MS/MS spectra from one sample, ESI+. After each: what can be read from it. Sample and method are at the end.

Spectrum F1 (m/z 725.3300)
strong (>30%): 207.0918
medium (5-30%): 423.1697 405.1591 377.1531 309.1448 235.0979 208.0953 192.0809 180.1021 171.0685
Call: Unknown. Observed at 235 s.

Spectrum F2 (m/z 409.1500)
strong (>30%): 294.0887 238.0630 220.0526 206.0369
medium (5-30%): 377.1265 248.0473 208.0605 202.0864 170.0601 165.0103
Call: C20H25ClN2O5, seen as [M+H]+. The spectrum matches amlodipine, c1(Cl)ccccc1C1C(C(=O)OC)=C(C)NC(COCCN)=C1C(=O)OCC (MSI level 2). Class: Pyridines and derivatives. Observed at 227 s.
Fragment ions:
- 165.0103 = C9H6ClO+
- 170.0601 = C11H8NO+
- 202.0864 = C12H12NO2+
- 206.0369 = C11H9ClNO+
- 208.0605 = C10H10NO4+
- 220.0526 = C12H11ClNO+
- 238.0630 = C12H13ClNO2+
- 248.0473 = C13H11ClNO2+
- 294.0887 = C15H17ClNO3+
- 377.1265 = C19H22ClN2O4+ (CH4O lost)

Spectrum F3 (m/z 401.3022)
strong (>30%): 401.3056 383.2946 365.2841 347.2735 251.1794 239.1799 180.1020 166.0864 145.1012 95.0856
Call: The ion is C26H41O3+. Likely class: Steroids and steroid derivatives. Estimated probability 1.00. Observed at 230 s.
Fragment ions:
- 95.0856 = C7H11+
- 145.1012 = C11H13+
- 239.1799 = C18H23+
- 347.2735 = C26H35+ (3 H2O lost)
- 365.2841 = C26H37O+ (2 H2O lost)
- 383.2946 = C26H39O2+ (H2O lost)
- 401.3056 = C26H41O3+ (precursor)

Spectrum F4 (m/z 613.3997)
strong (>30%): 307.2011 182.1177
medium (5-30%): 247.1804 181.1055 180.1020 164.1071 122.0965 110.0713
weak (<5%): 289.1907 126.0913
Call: No annotation. Observed at 211 s.

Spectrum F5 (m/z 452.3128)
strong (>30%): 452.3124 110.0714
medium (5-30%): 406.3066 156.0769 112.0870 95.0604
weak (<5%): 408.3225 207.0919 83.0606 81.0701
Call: Ion C24H42N3O5+, likely [M+H]+ of C24H41N3O5; structure open. Likely class: Carboxylic acids and derivatives. Estimated probability 0.91. Observed at 215 s.
Candidates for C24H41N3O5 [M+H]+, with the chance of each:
- O=C(O)CCCCCCCCCCCCCCCCC(=O)NC(Cc1cnc[nH]1)C(=O)O (in silico): 0.09
- O=C(CCCCCCCC1OC1CCCCCCCCO)NC(Cc1cnc[nH]1)C(=O)O (in silico): 0.05
- not listed: 0.86
Fragment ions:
- 81.0701 = C6H9+
- 83.0606 = C4H7N2+
- 95.0604 = C5H7N2+
- 110.0714 = C5H8N3+
- 112.0870 = C5H10N3+
- 156.0769 = C6H10N3O2+
- 207.0919 = C14H11N2+
- 406.3066 = C23H40N3O3+ (CH2O2 lost)
- 408.3225 = C23H42N3O3+ (CO2 lost)
- 452.3124 = C24H42N3O5+ (precursor)

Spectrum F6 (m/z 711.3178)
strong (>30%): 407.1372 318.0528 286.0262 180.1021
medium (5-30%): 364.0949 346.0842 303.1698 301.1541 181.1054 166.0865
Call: No confident match or formula. Observed at 204 s.

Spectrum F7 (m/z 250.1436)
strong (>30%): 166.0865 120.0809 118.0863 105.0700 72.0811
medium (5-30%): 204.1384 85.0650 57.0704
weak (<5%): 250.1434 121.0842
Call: The ion is C14H20NO3+. Likely class: Carboxylic acids and derivatives. Estimated probability 1.00. Observed at 208 s.
Fragment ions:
- 57.0704 = C4H9+
- 72.0811 = C4H10N+
- 85.0650 = C5H9O+
- 105.0700 = C8H9+
- 118.0863 = C5H12NO2+
- 120.0809 = C8H10N+
- 166.0865 = C9H12NO2+ (C5H8O lost)
- 204.1384 = C13H18NO+ (CH2O2 lost)
- 250.1434 = C14H20NO3+ (precursor)

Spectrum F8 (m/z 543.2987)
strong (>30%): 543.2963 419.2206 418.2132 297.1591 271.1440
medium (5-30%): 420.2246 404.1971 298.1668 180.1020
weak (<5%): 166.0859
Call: No confident match or formula. Observed at 214 s.

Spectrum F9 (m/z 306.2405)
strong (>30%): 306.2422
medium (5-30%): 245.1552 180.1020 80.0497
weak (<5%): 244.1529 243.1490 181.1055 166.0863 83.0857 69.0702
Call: The ion is C19H32NO2+. Estimated probability 1.00. Observed at 234 s.
Candidates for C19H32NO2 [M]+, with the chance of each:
- 14-pyridin-1-ium-1-yltetradecanoic acid, O=C(O)CCCCCCCCCCCCC[n+]1ccccc1: 0.27
- not listed: 0.73
Fragment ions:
- 69.0702 = C5H9+
- 80.0497 = C5H6N+
- 83.0857 = C6H11+
- 166.0863 = C9H12NO2+
- 180.1020 = C10H14NO2+
- 306.2422 = C19H32NO2+ (precursor)

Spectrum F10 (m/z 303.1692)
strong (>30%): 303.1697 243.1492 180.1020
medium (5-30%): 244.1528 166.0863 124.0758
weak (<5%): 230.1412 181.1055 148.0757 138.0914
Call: Ion C17H23N2O3+, likely [M+H]+ of C17H22N2O3; structure open. Likely class: Tetrapyrroles and derivatives. Estimated probability 0.90. Observed at 209 s.
Candidates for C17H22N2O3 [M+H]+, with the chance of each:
- CCC1=C(C)C(=O)NC1=Cc1[nH]c(C)c(CCC(=O)O)c1C: 0.17
- CCC1=C(C)C(=O)NC1=Cc1[nH]c(C)c(CC(=O)OC)c1C: 0.04
- C=CC1=C(C)C(Cc2[nH]cc(CCC(=O)OC)c2C)NC1=O: 0.04
- not listed: 0.75
Fragment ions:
- 124.0758 = C7H10NO+
- 138.0914 = C8H12NO+
- 148.0757 = C9H10NO+
- 166.0863 = C9H12NO2+
- 180.1020 = C10H14NO2+
- 243.1492 = C15H19N2O+ (C2H4O2 lost)
- 303.1697 = C17H23N2O3+ (precursor)

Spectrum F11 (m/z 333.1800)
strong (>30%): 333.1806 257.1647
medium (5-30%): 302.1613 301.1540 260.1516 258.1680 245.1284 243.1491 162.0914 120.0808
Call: Ion C18H25N2O4+, likely [M+H]+ of C18H24N2O4; structure open. Estimated probability 0.98. Observed at 196 s.
Fragment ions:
- 120.0808 = C8H10N+
- 162.0914 = C10H12NO+
- 243.1491 = C15H19N2O+ (C3H6O3 lost)
- 245.1284 = C14H17N2O2+ (C4H8O2 lost)
- 257.1647 = C16H21N2O+ (C2H4O3 lost)
- 301.1540 = C17H21N2O3+ (CH4O lost)
- 302.1613 = C17H22N2O3+•
- 333.1806 = C18H25N2O4+ (precursor)

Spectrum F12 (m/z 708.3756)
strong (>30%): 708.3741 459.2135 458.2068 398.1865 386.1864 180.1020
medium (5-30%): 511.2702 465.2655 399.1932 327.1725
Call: Not annotated. Observed at 223 s.

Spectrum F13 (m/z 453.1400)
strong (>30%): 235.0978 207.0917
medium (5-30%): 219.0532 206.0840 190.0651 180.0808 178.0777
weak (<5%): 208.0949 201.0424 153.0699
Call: The ion is C22H22ClN6O3+. Estimated probability 0.93. Observed at 196 s.
Fragment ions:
- 180.0808 = C13H10N+
- 190.0651 = C14H8N+
- 207.0917 = C14H11N2+
- 219.0532 = C8H12ClN2O3+
- 235.0978 = C14H11N4+

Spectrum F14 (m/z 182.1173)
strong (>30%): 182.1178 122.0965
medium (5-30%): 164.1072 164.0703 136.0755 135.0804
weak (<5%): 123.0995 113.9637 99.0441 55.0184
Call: The ion is C10H16NO2+. Estimated probability 1.00. Observed at 212 s.
Fragment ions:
- 122.0965 = C8H12N+ (C2H4O2 lost)
- 135.0804 = C9H11O+ (CH5NO lost)
- 136.0755 = C8H10NO+ (C2H6O lost)
- 164.1072 = C10H14NO+ (H2O lost)
- 182.1178 = C10H16NO2+ (precursor)

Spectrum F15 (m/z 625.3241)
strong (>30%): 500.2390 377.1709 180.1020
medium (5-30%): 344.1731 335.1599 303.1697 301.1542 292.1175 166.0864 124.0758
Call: Ion C33H45N4O8+, likely [M+H]+ of C33H44N4O8; structure open. Likely class: Tetrapyrroles and derivatives. Estimated probability 0.95. Observed at 207 s.
Fragment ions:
- 124.0758 = C7H10NO+
- 166.0864 = C9H12NO2+
- 180.1020 = C10H14NO2+
- 292.1175 = C15H18NO5+
- 301.1542 = C17H21N2O3+
- 303.1697 = C17H23N2O3+
- 335.1599 = C17H23N2O5+
- 344.1731 = C19H24N2O4+•
- 377.1709 = C19H25N2O6+
- 500.2390 = C26H34N3O7+

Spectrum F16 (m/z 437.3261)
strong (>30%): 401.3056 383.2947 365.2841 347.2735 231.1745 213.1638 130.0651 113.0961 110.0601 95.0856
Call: Ion C26H45O5+, likely [M+H]+ of C26H44O5; structure open. Likely class: Steroids and steroid derivatives. Estimated probability 0.78. Observed at 229 s.
Fragment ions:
- 95.0856 = C7H11+
- 113.0961 = C7H13O+
- 213.1638 = C16H21+
- 231.1745 = C16H23O+
- 347.2735 = C26H35+ (H10O5 lost)
- 365.2841 = C26H37O+ (H8O4 lost)
- 383.2947 = C26H39O2+ (3 H2O lost)
- 401.3056 = C26H41O3+ (2 H2O lost)

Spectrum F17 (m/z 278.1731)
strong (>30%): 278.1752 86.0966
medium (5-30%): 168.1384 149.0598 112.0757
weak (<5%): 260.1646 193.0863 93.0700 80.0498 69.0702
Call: Level 3: related to the [M+H]+ ion of Tetrahydropiperine, O=C(CCCCc1ccc2c(c1)OCO2)N1CCCCC1, with -C (-12.0000 Da). Likely C16H23NO3, observed as [M+H]+. Treat the relationship as a lead only. Observed at 210 s.
Fragment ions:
- 69.0702 = C5H9+
- 86.0966 = C5H12N+
- 93.0700 = C7H9+
- 112.0757 = C6H10NO+
- 149.0598 = C9H9O2+
- 168.1384 = C10H18NO+
- 193.0863 = C11H13O3+ (C5H11N lost)
- 278.1752 = C16H24NO3+ (precursor)

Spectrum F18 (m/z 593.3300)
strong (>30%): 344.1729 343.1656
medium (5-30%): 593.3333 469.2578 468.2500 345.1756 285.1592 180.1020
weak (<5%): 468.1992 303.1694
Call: Ion C33H45N4O6+, likely [M+H]+ of C33H44N4O6; structure open. Likely class: Tetrapyrroles and derivatives. Estimated probability 0.99. Observed at 216 s.
Candidates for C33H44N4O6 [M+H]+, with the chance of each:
- Urobilinogen, CCC1=C(C)C(Cc2[nH]c(Cc3[nH]c(CC4NC(=O)C(C)=C4CC)c(C)c3CCC(=O)O)c(CCC(=O)O)c2C)NC1=O: 0.30
- CCC=C(C)C(Cc1[nH]c(C=C2N=C(CC3NC(=O)C(C)=C3CC)C(C)=C2CCC(=O)O)c(CCC(=O)O)c1C)NC=O: 0.05
- not listed: 0.65
Fragment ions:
- 180.1020 = C10H14NO2+
- 285.1592 = C17H21N2O2+
- 303.1694 = C17H23N2O3+
- 343.1656 = C19H23N2O4+
- 344.1729 = C19H24N2O4+•
- 468.2500 = C26H34N3O5+
- 469.2578 = C28H37O6+
- 593.3333 = C33H45N4O6+ (precursor)

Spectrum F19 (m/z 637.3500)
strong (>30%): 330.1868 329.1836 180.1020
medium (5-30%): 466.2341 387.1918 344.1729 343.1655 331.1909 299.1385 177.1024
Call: Unknown. Observed at 209 s.

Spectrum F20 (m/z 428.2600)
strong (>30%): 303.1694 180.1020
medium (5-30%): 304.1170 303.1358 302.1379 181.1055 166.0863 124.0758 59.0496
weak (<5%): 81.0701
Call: No annotation. Observed at 219 s.

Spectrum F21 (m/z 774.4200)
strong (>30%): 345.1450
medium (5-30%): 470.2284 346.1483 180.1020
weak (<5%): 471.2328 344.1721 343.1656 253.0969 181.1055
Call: No annotation. Observed at 205 s.

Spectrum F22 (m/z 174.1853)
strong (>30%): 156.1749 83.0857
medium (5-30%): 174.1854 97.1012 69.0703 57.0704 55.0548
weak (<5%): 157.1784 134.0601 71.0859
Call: Ion C10H24NO+, likely [M+H]+ of C10H23NO; structure open. Estimated probability 0.99. Observed at 190 s.
Fragment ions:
- 55.0548 = C4H7+
- 57.0704 = C4H9+
- 69.0703 = C5H9+
- 83.0857 = C6H11+ (C4H13NO lost)
- 97.1012 = C7H13+ (C3H11NO lost)
- 156.1749 = C10H22N+ (H2O lost)
- 174.1854 = C10H24NO+ (precursor)

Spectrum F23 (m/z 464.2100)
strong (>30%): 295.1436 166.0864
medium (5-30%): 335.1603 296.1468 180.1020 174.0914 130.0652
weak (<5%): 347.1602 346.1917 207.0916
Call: No confident match or formula. Observed at 227 s.

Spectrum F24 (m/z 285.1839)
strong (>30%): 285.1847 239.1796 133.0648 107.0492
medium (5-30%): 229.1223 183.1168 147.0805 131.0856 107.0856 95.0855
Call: Best ion formula, uncertain: C19H25O2+. Estimated probability 0.53. Observed at 191 s.
Fragment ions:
- 95.0855 = C7H11+
- 107.0492 = C7H7O+
- 107.0856 = C8H11+
- 131.0856 = C10H11+
- 133.0648 = C9H9O+
- 147.0805 = C10H11O+
- 183.1168 = C14H15+
- 229.1223 = C15H17O2+ (C4H8 lost)
- 239.1796 = C18H23+ (CH2O2 lost)
- 285.1847 = C19H25O2+ (precursor)

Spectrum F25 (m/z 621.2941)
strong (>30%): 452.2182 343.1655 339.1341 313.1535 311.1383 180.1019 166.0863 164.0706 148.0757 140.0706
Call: Ion C33H41N4O8+, likely [M+H]+ of C33H40N4O8; structure open. Likely class: Tetrapyrroles and derivatives. Estimated probability 0.95. Observed at 188 s.
Fragment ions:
- 140.0706 = C7H10NO2+
- 148.0757 = C9H10NO+
- 164.0706 = C9H10NO2+
- 166.0863 = C9H12NO2+
- 180.1019 = C10H14NO2+
- 311.1383 = C18H19N2O3+
- 313.1535 = C18H21N2O3+
- 339.1341 = C19H19N2O4+
- 343.1655 = C19H23N2O4+
- 452.2182 = C25H30N3O5+

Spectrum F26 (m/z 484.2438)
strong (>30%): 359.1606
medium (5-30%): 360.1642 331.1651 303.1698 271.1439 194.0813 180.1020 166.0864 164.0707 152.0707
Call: Ion C26H34N3O6+, likely [M+H]+ of C26H33N3O6; structure open. Likely class: Tetrapyrroles and derivatives. Estimated probability 0.94. Observed at 217 s.
Fragment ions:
- 152.0707 = C8H10NO2+
- 164.0707 = C9H10NO2+
- 166.0864 = C9H12NO2+
- 180.1020 = C10H14NO2+
- 194.0813 = C10H12NO3+
- 271.1439 = C16H19N2O2+
- 303.1698 = C17H23N2O3+
- 331.1651 = C18H23N2O4+
- 359.1606 = C19H23N2O5+

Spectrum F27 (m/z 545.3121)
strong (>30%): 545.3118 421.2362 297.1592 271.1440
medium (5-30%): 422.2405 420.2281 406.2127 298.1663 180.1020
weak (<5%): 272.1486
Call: Unassigned. Observed at 208 s.

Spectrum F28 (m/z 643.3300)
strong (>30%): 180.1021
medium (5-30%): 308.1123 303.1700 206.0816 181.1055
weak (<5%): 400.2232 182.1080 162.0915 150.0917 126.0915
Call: Not annotated. Observed at 230 s.

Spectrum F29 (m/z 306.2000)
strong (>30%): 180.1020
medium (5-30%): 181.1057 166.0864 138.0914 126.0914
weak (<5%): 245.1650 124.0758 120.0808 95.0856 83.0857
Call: Unknown. Observed at 189 s.

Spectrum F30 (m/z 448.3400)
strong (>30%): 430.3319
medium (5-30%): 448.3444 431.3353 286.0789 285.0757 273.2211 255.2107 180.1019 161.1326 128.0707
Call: The ion is C27H46NO4+. Likely class: Steroids and steroid derivatives. Estimated probability 1.00. Observed at 202 s.
Fragment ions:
- 128.0707 = C6H10NO2+
- 161.1326 = C12H17+
- 180.1019 = C10H14NO2+
- 255.2107 = C19H27+
- 273.2211 = C19H29O+
- 430.3319 = C27H44NO3+ (H2O lost)
- 448.3444 = C27H46NO4+ (precursor)

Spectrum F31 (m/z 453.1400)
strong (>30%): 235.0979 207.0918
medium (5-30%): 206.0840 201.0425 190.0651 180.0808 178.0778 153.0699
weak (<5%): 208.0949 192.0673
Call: The ion is C22H22ClN6O3+. Estimated probability 0.93. Observed at 222 s.
Fragment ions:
- 153.0699 = C12H9+
- 180.0808 = C13H10N+
- 190.0651 = C14H8N+
- 201.0425 = C8H10ClN2O2+
- 206.0840 = C14H10N2+•
- 207.0918 = C14H11N2+
- 235.0979 = C14H11N4+

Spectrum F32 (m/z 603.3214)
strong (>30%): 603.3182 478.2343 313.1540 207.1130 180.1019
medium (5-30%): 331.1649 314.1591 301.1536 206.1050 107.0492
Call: Unknown. Observed at 213 s.

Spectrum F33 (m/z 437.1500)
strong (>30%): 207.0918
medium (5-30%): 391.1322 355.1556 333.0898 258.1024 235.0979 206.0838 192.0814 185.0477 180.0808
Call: Losartan carboxylic acid, C22H21ClN6O2, [M+H]+, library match (level 2). SMILES CCCCc1nc(Cl)c(C(=O)O)n1Cc1ccc(-c2ccccc2-c2nn[nH]n2)cc1. (Benzene and substituted derivatives). Observed at 198 s.
Fragment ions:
- 180.0808 = C13H10N+
- 185.0477 = C8H10ClN2O+
- 192.0814 = C14H10N+
- 207.0918 = C14H11N2+
- 235.0979 = C14H11N4+ (piece *Cc1ccc(-c2ccccc2-c2nn[nH]n2)cc1)
- 258.1024 = C17H12N3+
- 333.0898 = C19H14ClN4+
- 355.1556 = C22H19N4O+ (H3ClN2O lost)

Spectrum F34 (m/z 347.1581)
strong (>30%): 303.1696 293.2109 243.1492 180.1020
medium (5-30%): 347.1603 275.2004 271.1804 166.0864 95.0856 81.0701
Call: Ion C18H23N2O5+, likely [M+H]+ of C18H22N2O5; structure open. Estimated probability 0.91. Observed at 218 s.
Fragment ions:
- 81.0701 = C6H9+
- 95.0856 = C7H11+
- 166.0864 = C9H12NO2+
- 180.1020 = C10H14NO2+
- 243.1492 = C15H19N2O+
- 303.1696 = C17H23N2O3+ (CO2 lost)
- 347.1603 = C18H23N2O5+ (precursor)

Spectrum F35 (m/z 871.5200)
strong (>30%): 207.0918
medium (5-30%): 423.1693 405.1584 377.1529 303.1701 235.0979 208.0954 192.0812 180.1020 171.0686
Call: No annotation. Observed at 232 s.

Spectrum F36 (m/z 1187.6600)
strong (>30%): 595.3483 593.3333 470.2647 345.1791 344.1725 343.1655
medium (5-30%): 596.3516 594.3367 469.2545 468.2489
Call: Unassigned. Observed at 197 s.

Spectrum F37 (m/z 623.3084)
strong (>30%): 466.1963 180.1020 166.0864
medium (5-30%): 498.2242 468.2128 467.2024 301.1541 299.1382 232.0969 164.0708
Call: Ion C33H43N4O8+, likely [M+H]+ of C33H42N4O8; structure open. Likely class: Tetrapyrroles and derivatives. Estimated probability 0.96. Observed at 221 s.
Fragment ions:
- 164.0708 = C9H10NO2+
- 166.0864 = C9H12NO2+
- 180.1020 = C10H14NO2+
- 232.0969 = C13H14NO3+
- 299.1382 = C17H19N2O3+
- 301.1541 = C17H21N2O3+
- 466.1963 = C25H28N3O6+
- 468.2128 = C25H30N3O6+
- 498.2242 = C26H32N3O7+

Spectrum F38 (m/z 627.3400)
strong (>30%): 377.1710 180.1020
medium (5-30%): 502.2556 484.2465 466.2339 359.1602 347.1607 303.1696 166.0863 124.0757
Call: Ion C33H47N4O8+, likely [M+H]+ of C33H46N4O8; structure open. Likely class: Tetrapyrroles and derivatives. Estimated probability 0.91. Observed at 219 s.
Fragment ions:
- 124.0757 = C7H10NO+
- 166.0863 = C9H12NO2+
- 180.1020 = C10H14NO2+
- 303.1696 = C17H23N2O3+
- 347.1607 = C18H23N2O5+
- 359.1602 = C19H23N2O5+
- 377.1710 = C19H25N2O6+
- 466.2339 = C26H32N3O5+
- 502.2556 = C26H36N3O7+

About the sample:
Source: Homo sapiens
Mass spectrometer: Q Exactive
Study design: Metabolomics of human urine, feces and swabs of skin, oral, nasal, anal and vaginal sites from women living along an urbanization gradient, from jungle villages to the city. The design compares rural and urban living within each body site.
Material: feces
Method: C18 positive ESI, Q Exactive
Extract: ethanol-water (9:1)
Clinical group: healthy
Data set: Amerindians UrbanizationGradient
